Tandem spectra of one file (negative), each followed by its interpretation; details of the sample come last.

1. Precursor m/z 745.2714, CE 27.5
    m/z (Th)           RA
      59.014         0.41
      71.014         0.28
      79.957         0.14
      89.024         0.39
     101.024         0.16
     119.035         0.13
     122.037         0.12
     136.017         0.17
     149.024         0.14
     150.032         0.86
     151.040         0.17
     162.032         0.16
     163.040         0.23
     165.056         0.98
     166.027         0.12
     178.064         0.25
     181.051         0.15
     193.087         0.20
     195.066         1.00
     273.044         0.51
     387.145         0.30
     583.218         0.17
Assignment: Ion C37H45O16-, likely [M-H]- of C37H46O16; structure open. Likely class: Lignan glycosides. Estimated probability 0.95.
Assigned peaks: 59.014: C2H3O2- | 71.014: C3H3O2- | 89.024: C3H5O3- | 101.024: C4H5O3- | 119.035: C4H7O4- | 122.037: C7H6O2-• | 136.017: C7H4O3-• | 149.024: C8H5O3- | 150.032: C8H6O3-• | 151.040: C8H7O3- | 162.032: C9H6O3-• | 163.040: C9H7O3- | 165.056: C9H9O3- | 166.027: C8H6O4-• | 178.064: C10H10O3-• | 181.051: C9H9O4- | 193.087: C11H13O3- | 195.066: C10H11O4-

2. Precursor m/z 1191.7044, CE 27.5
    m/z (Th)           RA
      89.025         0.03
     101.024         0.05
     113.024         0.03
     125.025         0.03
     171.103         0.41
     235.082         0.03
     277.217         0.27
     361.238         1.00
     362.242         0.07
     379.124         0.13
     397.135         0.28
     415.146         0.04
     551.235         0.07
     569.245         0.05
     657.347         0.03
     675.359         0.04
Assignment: Unknown.

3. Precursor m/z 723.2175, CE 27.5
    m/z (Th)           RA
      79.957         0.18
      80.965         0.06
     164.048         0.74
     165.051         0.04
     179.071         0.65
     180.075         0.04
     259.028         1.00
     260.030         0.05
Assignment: No confident match or formula.

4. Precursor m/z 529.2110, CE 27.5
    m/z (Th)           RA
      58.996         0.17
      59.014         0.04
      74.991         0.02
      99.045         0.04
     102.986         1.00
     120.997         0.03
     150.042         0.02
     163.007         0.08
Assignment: Unassigned.

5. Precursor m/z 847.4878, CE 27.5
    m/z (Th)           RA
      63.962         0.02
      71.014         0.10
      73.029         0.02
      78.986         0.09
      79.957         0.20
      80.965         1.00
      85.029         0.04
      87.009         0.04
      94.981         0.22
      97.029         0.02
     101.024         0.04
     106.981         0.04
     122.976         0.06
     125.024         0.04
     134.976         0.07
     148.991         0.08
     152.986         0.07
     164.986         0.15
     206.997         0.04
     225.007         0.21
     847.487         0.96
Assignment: Not annotated.

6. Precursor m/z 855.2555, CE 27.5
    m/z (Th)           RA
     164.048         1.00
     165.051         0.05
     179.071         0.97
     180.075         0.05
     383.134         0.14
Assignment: No annotation.

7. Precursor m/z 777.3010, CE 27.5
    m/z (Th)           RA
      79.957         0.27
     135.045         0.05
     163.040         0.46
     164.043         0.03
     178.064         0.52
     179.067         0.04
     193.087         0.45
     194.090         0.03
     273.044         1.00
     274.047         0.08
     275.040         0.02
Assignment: Not annotated.

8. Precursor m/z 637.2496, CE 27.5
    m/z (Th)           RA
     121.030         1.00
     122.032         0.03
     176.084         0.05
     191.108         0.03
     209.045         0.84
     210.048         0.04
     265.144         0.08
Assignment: No annotation.

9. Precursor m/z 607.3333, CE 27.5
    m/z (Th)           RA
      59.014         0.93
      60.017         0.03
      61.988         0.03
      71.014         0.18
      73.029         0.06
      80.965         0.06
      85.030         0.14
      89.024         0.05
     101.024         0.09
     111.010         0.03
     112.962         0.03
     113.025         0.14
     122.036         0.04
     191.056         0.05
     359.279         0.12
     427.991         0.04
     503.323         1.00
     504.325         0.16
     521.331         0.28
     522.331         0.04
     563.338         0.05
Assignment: Ion C29H51O13-, likely [M-H]- of C29H52O13; structure open. Estimated probability 0.93.
Assigned peaks: 59.014: C2H3O2- | 71.014: C3H3O2- | 73.029: C3H5O2- | 85.030: C4H5O2- | 89.024: C3H5O3- | 101.024: C4H5O3- | 113.025: C5H5O3- | 191.056: C7H11O6- | 503.323: C26H47O9-

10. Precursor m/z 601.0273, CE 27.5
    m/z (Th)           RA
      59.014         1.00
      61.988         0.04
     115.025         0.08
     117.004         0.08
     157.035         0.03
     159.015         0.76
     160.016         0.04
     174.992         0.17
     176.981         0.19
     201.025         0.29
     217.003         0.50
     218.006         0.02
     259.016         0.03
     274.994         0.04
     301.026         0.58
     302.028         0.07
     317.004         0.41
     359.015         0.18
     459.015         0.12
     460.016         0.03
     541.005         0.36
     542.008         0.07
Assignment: No confident match or formula.

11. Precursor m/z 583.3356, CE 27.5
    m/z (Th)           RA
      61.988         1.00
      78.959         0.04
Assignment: Unassigned.

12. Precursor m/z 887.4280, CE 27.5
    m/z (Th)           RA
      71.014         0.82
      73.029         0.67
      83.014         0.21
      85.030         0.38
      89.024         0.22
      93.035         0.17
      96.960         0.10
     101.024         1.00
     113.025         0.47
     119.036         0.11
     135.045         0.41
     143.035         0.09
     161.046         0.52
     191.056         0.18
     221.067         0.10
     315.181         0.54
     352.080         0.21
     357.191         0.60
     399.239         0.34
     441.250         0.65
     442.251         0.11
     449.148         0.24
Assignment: Composition C43H67O19-; not identified further. Estimated probability 0.99.
Assigned peaks: 71.014: C3H3O2- | 73.029: C3H5O2- | 83.014: C4H3O2- | 85.030: C4H5O2- | 89.024: C3H5O3- | 93.035: C6H5O- | 101.024: C4H5O3- | 113.025: C5H5O3- | 119.036: C4H7O4- | 135.045: C8H7O2- | 143.035: C6H7O4- | 161.046: C6H9O5- | 191.056: C7H11O6- | 221.067: C8H13O7- | 399.239: C21H35O7- | 441.250: C23H37O8- | 449.148: C22H25O10-

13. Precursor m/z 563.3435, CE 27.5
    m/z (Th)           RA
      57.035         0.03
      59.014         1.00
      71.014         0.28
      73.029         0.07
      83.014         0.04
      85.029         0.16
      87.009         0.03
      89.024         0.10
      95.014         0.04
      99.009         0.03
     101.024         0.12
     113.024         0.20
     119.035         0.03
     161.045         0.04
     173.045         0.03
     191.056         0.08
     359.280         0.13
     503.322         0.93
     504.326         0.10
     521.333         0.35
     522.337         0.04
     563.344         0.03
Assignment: Composition C28H51O11-; not identified further. Estimated probability 0.98.
Assigned peaks: 59.014: C2H3O2- | 71.014: C3H3O2- | 73.029: C3H5O2- | 85.029: C4H5O2- | 89.024: C3H5O3- | 101.024: C4H5O3- | 113.024: C5H5O3- | 191.056: C7H11O6- | 563.344: C28H51O11- precursor

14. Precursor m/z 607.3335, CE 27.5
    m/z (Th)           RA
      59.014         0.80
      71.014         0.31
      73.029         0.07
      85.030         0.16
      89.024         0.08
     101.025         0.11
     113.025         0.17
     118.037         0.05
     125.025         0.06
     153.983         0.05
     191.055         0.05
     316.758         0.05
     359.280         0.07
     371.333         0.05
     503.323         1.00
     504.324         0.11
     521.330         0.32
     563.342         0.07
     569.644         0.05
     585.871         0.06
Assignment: Ion C29H51O13-, likely [M-H]- of C29H52O13; structure open. Estimated probability 0.92.
Assigned peaks: 59.014: C2H3O2- | 71.014: C3H3O2- | 73.029: C3H5O2- | 85.030: C4H5O2- | 89.024: C3H5O3- | 101.025: C4H5O3- | 113.025: C5H5O3- | 125.025: C6H5O3- | 371.333: C26H43O- | 503.323: C26H47O9-

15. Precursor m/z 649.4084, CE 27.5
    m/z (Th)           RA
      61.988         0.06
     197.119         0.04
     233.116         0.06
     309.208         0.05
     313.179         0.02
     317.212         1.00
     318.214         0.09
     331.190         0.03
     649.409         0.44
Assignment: Unassigned.

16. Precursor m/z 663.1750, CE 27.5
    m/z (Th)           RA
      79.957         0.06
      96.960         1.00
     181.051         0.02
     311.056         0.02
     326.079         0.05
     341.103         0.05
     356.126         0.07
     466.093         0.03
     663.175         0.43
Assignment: No confident match or formula.

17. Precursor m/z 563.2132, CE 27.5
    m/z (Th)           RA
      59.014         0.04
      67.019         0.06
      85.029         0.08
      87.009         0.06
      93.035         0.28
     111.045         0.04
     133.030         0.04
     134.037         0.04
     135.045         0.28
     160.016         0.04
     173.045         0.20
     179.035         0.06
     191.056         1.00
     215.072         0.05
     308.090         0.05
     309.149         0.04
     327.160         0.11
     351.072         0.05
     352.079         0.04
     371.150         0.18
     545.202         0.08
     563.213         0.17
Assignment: Ion C28H35O12-, likely [M-H]- of C28H36O12; structure open. Likely class: Organooxygen compounds. Estimated probability 0.97.
Assigned peaks: 59.014: C2H3O2- | 67.019: C4H3O- | 85.029: C4H5O2- | 87.009: C3H3O3- | 93.035: C6H5O- | 111.045: C6H7O2- | 135.045: C8H7O2- | 173.045: C7H9O5- | 179.035: C9H7O4- | 191.056: C7H11O6- | 215.072: C13H11O3- | 351.072: C16H15O9- | 563.213: C28H35O12- precursor

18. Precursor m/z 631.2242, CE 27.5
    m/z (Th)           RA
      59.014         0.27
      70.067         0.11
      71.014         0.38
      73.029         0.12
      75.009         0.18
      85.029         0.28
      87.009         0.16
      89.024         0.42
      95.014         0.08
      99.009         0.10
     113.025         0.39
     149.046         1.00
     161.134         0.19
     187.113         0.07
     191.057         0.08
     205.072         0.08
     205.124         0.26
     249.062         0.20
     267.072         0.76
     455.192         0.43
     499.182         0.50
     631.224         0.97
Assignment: Ion C28H39O16-, likely [M-H]- of C28H40O16; structure open. Estimated probability 0.95.
Assigned peaks: 59.014: C2H3O2- | 71.014: C3H3O2- | 73.029: C3H5O2- | 75.009: C2H3O3- | 85.029: C4H5O2- | 87.009: C3H3O3- | 89.024: C3H5O3- | 95.014: C5H3O2- | 99.009: C4H3O3- | 113.025: C5H5O3- | 149.046: C5H9O5- | 161.134: C12H17- | 187.113: C13H15O- | 191.057: C7H11O6- | 205.072: C8H13O6- | 205.124: C13H17O2- | 249.062: C9H13O8- | 631.224: C28H39O16- precursor

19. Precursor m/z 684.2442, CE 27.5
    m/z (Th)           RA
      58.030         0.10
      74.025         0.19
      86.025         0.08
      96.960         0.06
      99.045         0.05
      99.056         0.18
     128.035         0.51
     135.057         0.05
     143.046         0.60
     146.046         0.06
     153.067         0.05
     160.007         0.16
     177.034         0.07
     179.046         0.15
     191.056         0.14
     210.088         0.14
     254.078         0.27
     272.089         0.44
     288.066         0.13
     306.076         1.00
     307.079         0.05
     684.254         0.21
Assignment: Ion C30H42N3O13S-, likely [M-H]- of C30H43N3O13S; structure open. Likely class: Carboxylic acids and derivatives. Estimated probability 0.97.
Assigned peaks: 58.030: C2H4NO- | 74.025: C2H4NO2- | 86.025: C3H4NO2- | 96.960: HO4S- | 99.045: C5H7O2- | 99.056: C4H7N2O- | 128.035: C5H6NO3- | 135.057: C7H7N2O- | 143.046: C5H7N2O3- | 146.046: C5H8NO4- | 153.067: C7H9N2O2- | 160.007: C5H6NO3S- | 179.046: C8H7N2O3- | 210.088: C9H12N3O3- | 288.066: C15H12O6-• | 306.076: C15H14O7-• | 684.254: C30H42N3O13S- precursor

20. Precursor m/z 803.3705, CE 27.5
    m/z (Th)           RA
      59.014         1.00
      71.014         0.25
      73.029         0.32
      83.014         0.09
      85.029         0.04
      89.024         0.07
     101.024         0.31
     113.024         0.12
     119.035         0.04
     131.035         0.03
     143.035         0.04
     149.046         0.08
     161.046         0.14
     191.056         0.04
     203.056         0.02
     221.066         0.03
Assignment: Composition C38H59O18-; not identified further. Estimated probability 0.99.
Assigned peaks: 59.014: C2H3O2- | 71.014: C3H3O2- | 73.029: C3H5O2- | 83.014: C4H3O2- | 85.029: C4H5O2- | 89.024: C3H5O3- | 101.024: C4H5O3- | 113.024: C5H5O3- | 119.035: C4H7O4- | 149.046: C5H9O5- | 161.046: C6H9O5-

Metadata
Study organism: Helianthus annuus
MS platform: Q Exactive
Title: Reference metabolome of Helianthus annuus, several tissues, redundant spectra removed
